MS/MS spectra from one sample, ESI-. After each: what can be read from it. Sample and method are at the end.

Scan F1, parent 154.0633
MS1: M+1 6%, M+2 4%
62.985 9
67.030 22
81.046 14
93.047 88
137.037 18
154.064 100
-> Ion formula C6H8N3O2-; adduct and structure open. Class: Carboxylic acids and derivatives. It comes off at 16.7 min. Collision energy 53.
Peak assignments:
  67.030: C3H3N2- (loss of C3H5NO2)
  81.046: C4H5N2- (loss of C2H3NO2)
  93.047: C5H5N2- (loss of CH3NO2)
  154.064: precursor

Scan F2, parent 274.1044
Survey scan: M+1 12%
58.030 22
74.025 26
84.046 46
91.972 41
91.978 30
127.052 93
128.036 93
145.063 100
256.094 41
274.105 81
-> Ion formula C10H16N3O6-; adduct and structure open. Class: Carboxylic acids and derivatives. It comes off at 13.0 min. Collision energy 53.
Peak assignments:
  58.030: C2H4NO-
  74.025: C2H4NO2-
  84.046: C4H6NO-
  127.052: C5H7N2O2-
  128.036: C5H6NO3-
  145.063: C5H9N2O3-
  256.094: C10H14N3O5- (loss of H2O)
  274.105: precursor

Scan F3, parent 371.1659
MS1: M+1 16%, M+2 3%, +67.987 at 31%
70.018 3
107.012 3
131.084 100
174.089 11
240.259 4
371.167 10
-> Ion formula C12H24N6NaO6-; adduct and structure open. This ion alone may not settle the call. It comes off at 12.7 min. Collision energy 53.
Peak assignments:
  174.089: C6H12N3O3-
  371.167: precursor

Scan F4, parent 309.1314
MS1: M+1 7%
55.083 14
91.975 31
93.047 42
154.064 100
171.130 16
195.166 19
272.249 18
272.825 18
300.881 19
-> Ion formula C12H17N6O4-; adduct and structure open. Class: Carboxylic acids and derivatives. This ion alone may not settle the call. It comes off at 16.1 min. Collision energy 53.
Peak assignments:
  93.047: C5H5N2-
  154.064: C8H10O3-•

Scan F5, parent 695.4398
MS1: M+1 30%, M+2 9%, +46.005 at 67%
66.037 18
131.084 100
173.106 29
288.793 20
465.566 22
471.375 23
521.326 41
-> No confident match or formula. It comes off at 16.5 min. Collision energy 53.

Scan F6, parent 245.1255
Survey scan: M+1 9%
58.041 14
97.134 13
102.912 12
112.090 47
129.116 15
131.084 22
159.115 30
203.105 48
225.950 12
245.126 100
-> Ion C9H17N4O4-, likely [M-H]- of C9H18N4O4; structure open. Class: Carboxylic acids and derivatives. It comes off at 10.9 min. Collision energy 53.
Possible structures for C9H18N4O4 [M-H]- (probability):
  Octopine, CC(NC(CCCNC(=N)N)C(=O)O)C(=O)O (25%)
  CC(O)C(=O)NC(CCCNC(=N)N)C(=O)O (in silico) (14%)
  5-carbamimidamido-2-(2-carboxyethylamino)pentanoic acid, N=C(N)NCCCC(NCCC(=O)O)C(=O)O (7%)
  none of these (54%)
Peak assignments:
  129.116: C5H13N4-
  159.115: C7H15N2O2- (loss of C2H2N2O2)
  203.105: C8H15N2O4- (loss of CH2N2)
  245.126: precursor

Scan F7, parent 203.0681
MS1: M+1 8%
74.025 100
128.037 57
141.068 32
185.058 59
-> Ion formula C7H11N2O5-; adduct and structure open. Class: Carboxylic acids and derivatives. It comes off at 12.6 min. Collision energy 53.
Peak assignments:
  74.025: C2H4NO2-
  141.068: C6H9N2O2- (loss of CH2O3)
  185.058: C7H9N2O4- (loss of H2O)

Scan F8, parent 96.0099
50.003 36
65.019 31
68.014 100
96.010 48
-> Ion formula C4H2NO2-; adduct and structure open. It comes off at 28.4 min. Collision energy 53.
Peak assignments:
  50.003: C3N- (loss of CH2O2)
  68.014: C3H2NO- (loss of CO)
  96.010: precursor

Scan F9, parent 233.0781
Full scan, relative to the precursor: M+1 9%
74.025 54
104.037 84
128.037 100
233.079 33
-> Ion formula C8H13N2O6-; adduct and structure open. Class: Carboxylic acids and derivatives. It comes off at 13.1 min. Collision energy 53.
Peak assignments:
  74.025: C2H4NO2-
  104.037: C3H6NO3-
  128.037: C5H6NO3-
  233.079: precursor

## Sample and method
Species: Rattus norvegicus
MS platform: Thermo Q Exactive Orbitrap
Material: serum
Time: 3 weeks treatment
Treatment: vehicle (saline)
Health: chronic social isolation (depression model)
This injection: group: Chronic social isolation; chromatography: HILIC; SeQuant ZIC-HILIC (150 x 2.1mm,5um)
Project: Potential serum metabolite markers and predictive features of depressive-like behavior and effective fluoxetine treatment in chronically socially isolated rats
